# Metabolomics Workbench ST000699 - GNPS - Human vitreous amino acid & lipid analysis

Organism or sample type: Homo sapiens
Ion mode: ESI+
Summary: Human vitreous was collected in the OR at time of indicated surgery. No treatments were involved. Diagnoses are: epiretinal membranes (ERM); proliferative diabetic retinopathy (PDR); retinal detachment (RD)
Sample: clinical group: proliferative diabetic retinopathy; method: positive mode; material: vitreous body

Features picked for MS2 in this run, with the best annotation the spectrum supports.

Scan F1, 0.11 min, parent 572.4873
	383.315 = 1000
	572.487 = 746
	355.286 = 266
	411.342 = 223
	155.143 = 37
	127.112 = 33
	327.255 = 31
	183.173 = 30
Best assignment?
[M+NH4]+ of TG 30:0, C33H62O6 (rule-based lipid annotation).
Peaks:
355.286 C21H39O4+
383.315 C23H43O4+ (loss of C10H23NO2)
572.487 C33H66NO6+ (precursor)

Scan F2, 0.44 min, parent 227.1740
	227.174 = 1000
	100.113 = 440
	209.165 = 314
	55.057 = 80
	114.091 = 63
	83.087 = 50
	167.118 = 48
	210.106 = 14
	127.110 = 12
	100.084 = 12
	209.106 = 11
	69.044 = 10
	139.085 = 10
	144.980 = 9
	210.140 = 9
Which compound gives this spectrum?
Composition C12H23N2O2+; not identified further.
Possible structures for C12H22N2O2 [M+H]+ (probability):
1,8-diazacyclotetradecane-2,7-dione, O=C1CCCCC(=O)NCCCCCCN1, p=0.41
something else, p=0.59
Peaks:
100.113 C6H14N+ (loss of C6H9NO2)
114.091 C6H12NO+ (loss of C6H11NO)
167.118 C9H15N2O+ (loss of C3H8O)
209.165 C12H21N2O+ (loss of H2O)
227.174 C12H23N2O2+ (precursor)

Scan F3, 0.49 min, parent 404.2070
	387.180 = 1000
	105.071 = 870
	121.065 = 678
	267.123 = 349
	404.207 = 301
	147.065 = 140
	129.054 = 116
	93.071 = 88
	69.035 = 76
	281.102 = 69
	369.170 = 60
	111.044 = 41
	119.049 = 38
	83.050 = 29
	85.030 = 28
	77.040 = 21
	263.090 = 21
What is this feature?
Likely formula C22H26O6 ([M+NH4]+, ion C22H30NO6+).
Possible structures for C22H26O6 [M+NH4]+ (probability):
Cc1ccc(C2OC3COC(c4ccc(C)cc4)OC3C(C(O)CO)O2)cc1, p=0.47
Cc1cccc(C2OC3COC(c4cccc(C)c4)OC3C(C(O)CO)O2)c1, p=0.06
Cc1ccccc1C1OC2COC(c3ccccc3C)OC2C(C(O)CO)O1, p=0.05
Cc1ccc(C2OCC(C3OC(c4ccc(C)cc4)OC3C(O)CO)O2)cc1, p=0.04
something else, p=0.38
Peaks:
93.071 C7H9+
105.071 C8H9+
111.044 C6H7O2+
121.065 C8H9O+
129.054 C6H9O3+
147.065 C6H11O4+
267.123 C14H19O5+ (loss of C8H11NO)
281.102 C14H17O6+ (loss of C8H13N)
369.170 C22H25O5+ (loss of H2O + NH3)
387.180 C22H27O6+ (loss of NH3)
404.207 C22H30NO6+ (precursor)

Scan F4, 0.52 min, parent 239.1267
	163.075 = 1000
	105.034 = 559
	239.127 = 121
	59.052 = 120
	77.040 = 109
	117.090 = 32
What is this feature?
Likely formula C13H18O4 ([M+H]+, ion C13H19O4+).
Possible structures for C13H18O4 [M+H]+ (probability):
1-(2-hydroxypropoxy)propan-2-yl benzoate, CC(O)COCC(C)OC(=O)c1ccccc1, p=0.30
3-(3-hydroxypropoxy)propyl benzoate, O=C(OCCCOCCCO)c1ccccc1, p=0.12
2-(2-hydroxypropoxy)propyl benzoate, CC(O)COC(C)COC(=O)c1ccccc1, p=0.06
1-(1-hydroxypropan-2-yloxy)propan-2-yl benzoate, CC(CO)OCC(C)OC(=O)c1ccccc1, p=0.06
2-(1-hydroxypropan-2-yloxy)propyl benzoate, CC(CO)OC(C)COC(=O)c1ccccc1, p=0.03
something else, p=0.43
Peaks:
105.034 C7H5O+ (loss of C6H14O3)
163.075 C10H11O2+ (loss of C3H8O2)
239.127 C13H19O4+ (precursor)

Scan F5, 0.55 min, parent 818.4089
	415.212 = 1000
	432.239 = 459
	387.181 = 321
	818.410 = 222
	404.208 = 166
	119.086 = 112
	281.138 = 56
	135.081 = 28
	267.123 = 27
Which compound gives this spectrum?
Not annotated.

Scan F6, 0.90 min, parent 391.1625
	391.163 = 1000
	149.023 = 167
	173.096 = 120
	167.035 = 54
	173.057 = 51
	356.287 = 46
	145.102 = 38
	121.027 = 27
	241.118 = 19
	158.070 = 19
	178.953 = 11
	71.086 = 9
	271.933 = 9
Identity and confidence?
Likely formula C21H24N2O4 ([M+Na]+, ion C21H24N2NaO4+).
Possible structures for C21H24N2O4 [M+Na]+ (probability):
Carmoterol, COc1ccc(CC(C)NCC(O)c2ccc(O)c3[nH]c(=O)ccc23)cc1, p=0.26
something else, p=0.74
Peaks:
71.086 C5H11+
121.027 C5H6NaO2+
145.102 C11H13+
149.023 C8H5O3+
158.070 C9H11NaO+•
167.035 C8H7O4+
173.057 C9H10NaO2+
173.096 C12H13O+
391.163 C21H24N2NaO4+ (precursor)

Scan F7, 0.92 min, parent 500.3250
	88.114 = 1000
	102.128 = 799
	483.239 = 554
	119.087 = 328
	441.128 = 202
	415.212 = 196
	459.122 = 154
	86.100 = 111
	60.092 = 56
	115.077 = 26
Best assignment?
Unassigned.

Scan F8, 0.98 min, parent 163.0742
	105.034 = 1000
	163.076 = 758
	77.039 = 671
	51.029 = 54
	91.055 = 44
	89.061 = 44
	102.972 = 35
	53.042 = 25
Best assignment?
Composition C10H11O2+; not identified further.
Possible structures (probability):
Allyl benzoate, C=CCOC(=O)c1ccccc1 as [M+H]+, p=0.32
Benzoylacetone, CC(=O)CC(=O)c1ccccc1 as [M+H]+, p=0.07
cyclopropyl benzoate, O=C(OC1CC1)c1ccccc1 as [M+H]+, p=0.04
3-hydroxypropyl benzoate, O=C(OCCCO)c1ccccc1 as [M+H-H2O]+, p=0.03
2-hydroxypropyl benzoate, CC(O)COC(=O)c1ccccc1 as [M+H-H2O]+, p=0.03
something else, p=0.51
Peaks:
77.039 C6H5+ (loss of C4H6O2)
91.055 C7H7+ (loss of C3H4O2)
105.034 C7H5O+ (loss of C3H6O)
163.076 C10H11O2+ (precursor)

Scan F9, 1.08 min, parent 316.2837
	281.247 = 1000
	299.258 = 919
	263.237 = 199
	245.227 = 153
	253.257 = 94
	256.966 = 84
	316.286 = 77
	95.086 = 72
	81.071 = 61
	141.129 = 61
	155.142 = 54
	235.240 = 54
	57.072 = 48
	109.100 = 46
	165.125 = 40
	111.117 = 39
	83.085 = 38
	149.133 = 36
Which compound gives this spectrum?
Likely formula C18H34O3 ([M+NH4]+, ion C18H38NO3+).
Possible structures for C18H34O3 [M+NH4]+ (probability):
10-Oxooctadecanoic acid, CCCCCCCCC(=O)CCCCCCCCC(=O)O, p=0.19
FA 18:1+1O, CCCCCCCCC1OC1CCCCCCCC(=O)O, p=0.13
9-Oxooctadecanoic acid, CCCCCCCCCC(=O)CCCCCCCC(=O)O, p=0.10
8-oxo-octadecanoic acid, CCCCCCCCCCC(=O)CCCCCCC(=O)O, p=0.03
12-Oxooctadecanoic acid, CCCCCCC(=O)CCCCCCCCCCC(=O)O, p=0.03
something else, p=0.52
Peaks:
95.086 C7H11+
109.100 C8H13+
141.129 C9H17O+ (loss of C9H21NO2)
155.142 C10H19O+ (loss of C8H19NO2)
245.227 C18H29+ (loss of H9NO3)
263.237 C18H31O+ (loss of 2 H2O + NH3)
281.247 C18H33O2+ (loss of H2O + NH3)
299.258 C18H35O3+ (loss of NH3)
316.286 C18H38NO3+ (precursor)

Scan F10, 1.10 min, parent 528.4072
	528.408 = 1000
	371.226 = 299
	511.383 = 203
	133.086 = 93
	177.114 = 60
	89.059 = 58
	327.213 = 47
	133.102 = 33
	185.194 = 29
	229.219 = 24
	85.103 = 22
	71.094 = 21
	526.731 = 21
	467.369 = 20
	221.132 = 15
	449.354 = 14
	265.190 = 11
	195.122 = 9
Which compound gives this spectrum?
Composition C26H58NO9+; not identified further.
Peaks:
89.059 C4H9O2+
133.086 C6H13O3+
133.102 C10H13+
177.114 C11H15NO+•
221.132 C17H17+
371.226 C16H35O9+ (loss of C10H23N)
511.383 C26H55O9+ (loss of NH3)
528.408 C26H58NO9+ (precursor)

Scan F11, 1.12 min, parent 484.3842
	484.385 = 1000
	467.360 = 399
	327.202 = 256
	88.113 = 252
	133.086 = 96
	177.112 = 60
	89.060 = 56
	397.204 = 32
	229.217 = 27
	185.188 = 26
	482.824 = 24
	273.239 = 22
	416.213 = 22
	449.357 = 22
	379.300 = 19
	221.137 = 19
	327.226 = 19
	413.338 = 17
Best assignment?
Composition C24H54NO8+; not identified further. Likely class: Organooxygen compounds.
Peaks:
89.060 C4H9O2+
133.086 C6H13O3+
177.112 C8H17O4+
221.137 C10H21O5+
229.217 C14H29O2+
327.202 C14H31O8+ (loss of C10H23N)
467.360 C24H51O8+ (loss of NH3)
484.385 C24H54NO8+ (precursor)

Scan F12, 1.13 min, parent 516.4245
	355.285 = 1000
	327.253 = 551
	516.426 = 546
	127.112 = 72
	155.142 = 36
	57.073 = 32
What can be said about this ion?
Likely formula C29H54O6 ([M+NH4]+, ion C29H58NO6+).
Peaks:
127.112 C8H15O+
327.253 C19H35O4+ (loss of C10H23NO2)
355.285 C21H39O4+ (loss of C8H19NO2)
516.426 C29H58NO6+ (precursor)

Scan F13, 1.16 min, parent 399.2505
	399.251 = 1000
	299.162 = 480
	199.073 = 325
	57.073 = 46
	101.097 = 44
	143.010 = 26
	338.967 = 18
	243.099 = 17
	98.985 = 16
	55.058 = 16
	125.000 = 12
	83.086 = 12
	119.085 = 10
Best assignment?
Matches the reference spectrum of Tri(butoxyethyl)phosphate. Formula C18H39O7P, ion [M+H]+, structure CCCCOCCOP(=O)(OCCOCCCC)OCCOCCCC.
Peaks:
83.086 C6H11+
98.985 H4O4P+
101.097 C6H13O+ from *CCOCCCC
125.000 C2H6O4P+
143.010 C2H8O5P+
199.073 C6H16O5P+
243.099 C8H20O6P+ (loss of C10H20O)
299.162 C12H28O6P+ from *OP(=O)(OCCOCCCC)OCCOCCCC
399.251 C18H40O7P+ (precursor)

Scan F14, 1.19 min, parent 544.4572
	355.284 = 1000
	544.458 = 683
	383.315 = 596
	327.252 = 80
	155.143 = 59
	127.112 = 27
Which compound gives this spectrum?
Likely formula C31H58O6 ([M+NH4]+, ion C31H62NO6+). Likely class: Glycerolipids.
Peaks:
155.143 C10H19O+
327.252 C19H35O4+
355.284 C21H39O4+ (loss of C10H23NO2)
383.315 C23H43O4+ (loss of C8H19NO2)
544.458 C31H62NO6+ (precursor)

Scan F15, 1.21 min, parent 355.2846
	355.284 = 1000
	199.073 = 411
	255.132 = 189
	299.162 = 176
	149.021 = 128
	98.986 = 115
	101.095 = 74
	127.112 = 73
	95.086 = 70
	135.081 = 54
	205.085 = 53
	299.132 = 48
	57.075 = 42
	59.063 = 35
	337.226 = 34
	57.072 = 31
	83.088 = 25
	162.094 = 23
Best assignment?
No annotation.

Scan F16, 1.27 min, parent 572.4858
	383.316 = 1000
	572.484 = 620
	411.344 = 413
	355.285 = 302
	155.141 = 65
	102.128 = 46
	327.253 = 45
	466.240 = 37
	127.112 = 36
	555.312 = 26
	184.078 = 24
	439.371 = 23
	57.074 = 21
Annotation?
triacylglycerol; TG 30:0; C33H62O6; [M+NH4]+. Sum composition; the individual chains are not resolved.
Peaks:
102.128 C6H16N+
327.253 C19H35O4+
355.285 C21H39O4+
383.316 C23H43O4+ (loss of C10H23NO2)
572.484 C33H66NO6+ (precursor)

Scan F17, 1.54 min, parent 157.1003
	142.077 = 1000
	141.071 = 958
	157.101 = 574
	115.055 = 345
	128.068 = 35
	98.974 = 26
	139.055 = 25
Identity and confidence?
Composition C12H13+; not identified further.
Peaks:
115.055 C9H7+ (loss of C3H6)
141.071 C11H9+ (loss of CH4)
142.077 C11H10+•
157.101 C12H13+ (precursor)

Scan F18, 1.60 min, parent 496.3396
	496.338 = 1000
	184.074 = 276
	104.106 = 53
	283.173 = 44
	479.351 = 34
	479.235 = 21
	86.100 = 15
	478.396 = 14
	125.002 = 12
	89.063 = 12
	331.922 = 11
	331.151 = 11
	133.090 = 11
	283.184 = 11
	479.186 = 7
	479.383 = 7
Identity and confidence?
Fragments are those of a lysophosphatidylcholine. Mass fits LPC 16:0, C24H50NO7P, as [M+H]+.
Peaks:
104.106 C5H14NO+
184.074 C5H15NO4P+
496.338 C24H51NO7P+ (precursor)

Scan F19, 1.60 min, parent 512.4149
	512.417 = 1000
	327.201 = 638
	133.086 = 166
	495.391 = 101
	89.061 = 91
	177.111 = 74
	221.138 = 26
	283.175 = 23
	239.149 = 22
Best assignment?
Likely formula C26H54O8 ([M+NH4]+, ion C26H58NO8+).
Possible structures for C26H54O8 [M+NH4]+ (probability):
Dodecylheptaglycol, CCCCCCCCCCCCOCCOCCOCCOCCOCCOCCOCCO, p=0.18
CCCCCCCCCCC(C)OCCOCCOCCOCCOCCOCCOCCO (in silico), p=0.07
CCCCCCCC(CCCC)OCCOCCOCCOCCOCCOCCOCCO, p=0.06
something else, p=0.69
Peaks:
89.061 C4H9O2+
133.086 C6H13O3+
177.111 C8H17O4+
221.138 C10H21O5+
327.201 C14H31O8+ (loss of C12H27N)
495.391 C26H55O8+ (loss of NH3)
512.417 C26H58NO8+ (precursor)

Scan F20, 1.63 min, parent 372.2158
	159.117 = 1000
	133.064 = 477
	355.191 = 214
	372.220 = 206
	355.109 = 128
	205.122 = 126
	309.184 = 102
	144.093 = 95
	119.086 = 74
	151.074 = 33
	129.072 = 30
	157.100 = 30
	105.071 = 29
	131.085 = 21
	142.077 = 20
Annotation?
Likely formula C22H26O4 ([M+NH4]+, ion C22H30NO4+).
Peaks:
119.086 C9H11+
133.064 C9H9O+
159.117 C12H15+
205.122 C13H17O2+ (loss of C9H13NO2)
309.184 C21H25O2+ (loss of CH5NO2)
355.191 C22H27O4+ (loss of NH3)
372.220 C22H30NO4+ (precursor)

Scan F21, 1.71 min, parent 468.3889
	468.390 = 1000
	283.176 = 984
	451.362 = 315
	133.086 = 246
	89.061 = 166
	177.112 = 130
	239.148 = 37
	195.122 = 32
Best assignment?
Likely formula C24H50O7 ([M+NH4]+, ion C24H54NO7+).
Possible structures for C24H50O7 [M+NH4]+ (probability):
Hexaethylene glycol monododecyl ether, CCCCCCCCCCCCOCCOCCOCCOCCOCCOCCO, p=0.45
CCCCCCCCCCC(C)OCCOCCOCCOCCOCCOCCO (in silico), p=0.04
CCCCCCCC(CCCC)OCCOCCOCCOCCOCCOCCO, p=0.03
something else, p=0.48
Peaks:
283.176 C12H27O7+ (loss of C12H27N)
451.362 C24H51O7+ (loss of NH3)
468.390 C24H54NO7+ (precursor)

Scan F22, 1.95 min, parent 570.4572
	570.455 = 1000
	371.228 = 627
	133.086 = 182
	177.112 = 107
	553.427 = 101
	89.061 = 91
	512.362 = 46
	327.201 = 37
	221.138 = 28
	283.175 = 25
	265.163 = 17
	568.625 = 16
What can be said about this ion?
Likely formula C29H60O9 ([M+NH4]+, ion C29H64NO9+).
Possible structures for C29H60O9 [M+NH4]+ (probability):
CCCCCCCCCCCC(C)OCCOCCOCCOCCOCCOCCOCCOCCO, p=0.23
CCCCCCCCCCCCCOCCOCCOCCOCCOCCOCCOCCOCCO, p=0.06
CCCCCCC(CCCCCC)OCCOCCOCCOCCOCCOCCOCCOCCO (in silico), p=0.03
something else, p=0.68
Peaks:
133.086 C6H13O3+
177.112 C8H17O4+
221.138 C10H21O5+
327.201 C14H31O8+
371.228 C16H35O9+ (loss of C13H29N)
553.427 C29H61O9+ (loss of NH3)
570.455 C29H64NO9+ (precursor)

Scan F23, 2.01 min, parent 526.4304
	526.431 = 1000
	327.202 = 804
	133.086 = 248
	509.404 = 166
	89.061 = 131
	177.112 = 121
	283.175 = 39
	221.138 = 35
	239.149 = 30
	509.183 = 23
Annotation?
Likely formula C27H56O8 ([M+NH4]+, ion C27H60NO8+).
Peaks:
283.175 C12H27O7+
327.202 C14H31O8+ (loss of C13H29N)
509.404 C27H57O8+ (loss of NH3)
526.431 C27H60NO8+ (precursor)

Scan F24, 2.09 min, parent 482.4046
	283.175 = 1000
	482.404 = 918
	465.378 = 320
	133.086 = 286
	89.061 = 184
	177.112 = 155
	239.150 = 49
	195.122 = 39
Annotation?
Likely formula C25H52O7 ([M+NH4]+, ion C25H56NO7+).
Possible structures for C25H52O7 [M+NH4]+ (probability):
CCCCCCCCCCCCCOCCOCCOCCOCCOCCOCCO, p=0.22
CCCCCCCCCCCC(C)OCCOCCOCCOCCOCCOCCO (in silico), p=0.10
something else, p=0.68
Peaks:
239.150 C10H23O6+
283.175 C12H27O7+ (loss of C13H29N)
465.378 C25H53O7+ (loss of NH3)
482.404 C25H56NO7+ (precursor)

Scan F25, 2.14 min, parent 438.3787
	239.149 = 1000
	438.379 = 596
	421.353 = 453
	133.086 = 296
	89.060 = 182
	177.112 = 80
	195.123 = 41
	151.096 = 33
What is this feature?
Likely formula C23H48O6 ([M+NH4]+, ion C23H52NO6+).
Possible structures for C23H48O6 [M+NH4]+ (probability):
2-[2-[2-[2-(2-tridecoxyethoxy)ethoxy]ethoxy]ethoxy]ethanol, CCCCCCCCCCCCCOCCOCCOCCOCCOCCO, p=0.20
CCCCCCCCCCCC(C)OCCOCCOCCOCCOCCO (in silico), p=0.08
CC(C)CC(C)CCCC(C)CCOCCOCCOCCOCCOCCO, p=0.03
something else, p=0.69
Peaks:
195.123 C8H19O5+
239.149 C10H23O6+ (loss of C13H29N)
421.353 C23H49O6+ (loss of NH3)
438.379 C23H52NO6+ (precursor)

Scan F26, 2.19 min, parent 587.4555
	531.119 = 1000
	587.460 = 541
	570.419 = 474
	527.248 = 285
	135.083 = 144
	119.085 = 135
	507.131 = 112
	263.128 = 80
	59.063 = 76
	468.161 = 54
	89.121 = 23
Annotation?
Unassigned.

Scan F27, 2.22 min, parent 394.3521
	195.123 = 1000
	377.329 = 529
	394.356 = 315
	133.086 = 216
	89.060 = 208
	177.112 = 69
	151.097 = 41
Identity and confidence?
Likely formula C21H44O5 ([M+NH4]+, ion C21H48NO5+).
Possible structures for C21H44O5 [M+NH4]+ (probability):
2-[2-[2-(2-tridecoxyethoxy)ethoxy]ethoxy]ethanol, CCCCCCCCCCCCCOCCOCCOCCOCCO, p=0.26
2-[2-[2-[2-(11-methyldodecoxy)ethoxy]ethoxy]ethoxy]ethanol, CC(C)CCCCCCCCCCOCCOCCOCCOCCO, p=0.03
something else, p=0.71
Peaks:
151.097 C6H15O4+
195.123 C8H19O5+ (loss of C13H29N)
377.329 C21H45O5+ (loss of NH3)
394.356 C21H48NO5+ (precursor)

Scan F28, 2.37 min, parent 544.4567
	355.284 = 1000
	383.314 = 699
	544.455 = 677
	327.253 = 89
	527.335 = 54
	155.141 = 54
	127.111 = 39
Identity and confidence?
Likely formula C31H58O6 ([M+NH4]+, ion C31H62NO6+).
Peaks:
327.253 C19H35O4+
355.284 C21H39O4+ (loss of C10H23NO2)
383.314 C23H43O4+ (loss of C8H19NO2)
544.455 C31H62NO6+ (precursor)

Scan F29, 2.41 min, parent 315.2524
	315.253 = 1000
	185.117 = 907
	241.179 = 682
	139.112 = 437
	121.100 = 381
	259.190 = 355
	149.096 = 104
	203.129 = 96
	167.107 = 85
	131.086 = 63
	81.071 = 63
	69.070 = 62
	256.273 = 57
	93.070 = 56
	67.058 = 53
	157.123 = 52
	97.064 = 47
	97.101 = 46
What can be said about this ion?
C18H34O4, seen as [M+H]+. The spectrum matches Dibutyl sebacate, CCCCOC(=O)CCCCCCCCC(=O)OCCCC (MSI level 2). Stereochemistry is not determined.
Peaks:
69.070 C5H9+
81.071 C6H9+
93.070 C7H9+
97.064 C6H9O+
97.101 C7H13+
131.086 C10H11+ (loss of C8H24O4)
139.112 C9H15O+ (loss of C9H20O3)
149.096 C10H13O+ (loss of C8H22O3)
157.123 C9H17O2+ from *CCCCC(=O)OCCCC
167.107 C10H15O2+ (loss of C8H20O2)
185.117 C10H17O3+ (loss of C8H18O)
241.179 C14H25O3+ from *C(=O)CCCCCCCCC(=O)OCCCC
315.253 C18H35O4+ (precursor)
